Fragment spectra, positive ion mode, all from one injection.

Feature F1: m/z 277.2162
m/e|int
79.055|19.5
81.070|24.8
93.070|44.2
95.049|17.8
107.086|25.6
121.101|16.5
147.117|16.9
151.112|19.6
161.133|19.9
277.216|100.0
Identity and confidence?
Ion formula C18H29O2+; adduct and structure open. Retention 10.1 min.
Peak formulas, by exact mass: 79.055 C6H7+; 81.070 C6H9+; 93.070 C7H9+; 95.049 C6H7O+; 107.086 C8H11+; 147.117 C11H15+; 151.112 C10H15O+; 161.133 C12H17+; 277.216 C18H29O2+ precursor

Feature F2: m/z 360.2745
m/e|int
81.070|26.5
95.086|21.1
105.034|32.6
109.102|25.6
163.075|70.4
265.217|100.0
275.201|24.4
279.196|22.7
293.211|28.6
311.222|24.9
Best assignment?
Ion formula C19H38NO5+; adduct and structure open. Retention 10.1 min.
Peak formulas, by exact mass: 81.070 C6H9+; 95.086 C7H11+; 105.034 C7H5O+; 109.102 C8H13+; 163.075 C10H11O2+; 265.217 C17H29O2+; 275.201 C18H27O2+; 279.196 C17H27O3+; 293.211 C18H29O3+; 311.222 C18H31O4+

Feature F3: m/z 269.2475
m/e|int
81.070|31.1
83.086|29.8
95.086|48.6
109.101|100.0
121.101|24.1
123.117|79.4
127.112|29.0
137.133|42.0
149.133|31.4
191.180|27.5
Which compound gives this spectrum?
Ion C17H33O2+, likely [M+H]+ of C17H32O2; structure open. Retention 10.2 min.
Peak formulas, by exact mass: 81.070 C6H9+; 83.086 C6H11+; 95.086 C7H11+; 109.101 C8H13+; 123.117 C9H15+; 127.112 C8H15O+; 137.133 C10H17+; 191.180 C14H23+

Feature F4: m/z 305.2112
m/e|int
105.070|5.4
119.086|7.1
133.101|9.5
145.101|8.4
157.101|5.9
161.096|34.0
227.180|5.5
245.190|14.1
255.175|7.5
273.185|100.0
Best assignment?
Ion formula C19H29O3+; adduct and structure open. Retention 10.2 min.
Peak formulas, by exact mass: 105.070 C8H9+; 119.086 C9H11+; 133.101 C10H13+; 145.101 C11H13+; 157.101 C12H13+; 161.096 C11H13O+; 227.180 C17H23+; 245.190 C17H25O+; 255.175 C18H23O+; 273.185 C18H25O2+

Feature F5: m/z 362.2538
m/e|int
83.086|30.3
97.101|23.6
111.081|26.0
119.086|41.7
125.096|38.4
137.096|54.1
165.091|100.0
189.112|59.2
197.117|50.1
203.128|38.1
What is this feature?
Ion formula C18H36NO6+; adduct and structure open. Retention 10.2 min.
Peak formulas, by exact mass: 83.086 C6H11+; 97.101 C7H13+; 111.081 C7H11O+; 119.086 C9H11+; 125.096 C8H13O+; 137.096 C9H13O+; 165.091 C10H13O2+; 189.112 C9H17O4+; 197.117 C11H17O3+; 203.128 C10H19O4+

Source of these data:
MS platform: Q Exactive
Preparation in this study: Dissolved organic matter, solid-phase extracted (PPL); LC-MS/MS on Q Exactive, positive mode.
Material: dissolved organic matter
Method: Q Exactive, positive mode, MS2
Data set: DOM Interlab-LCMS Lab1
Accession: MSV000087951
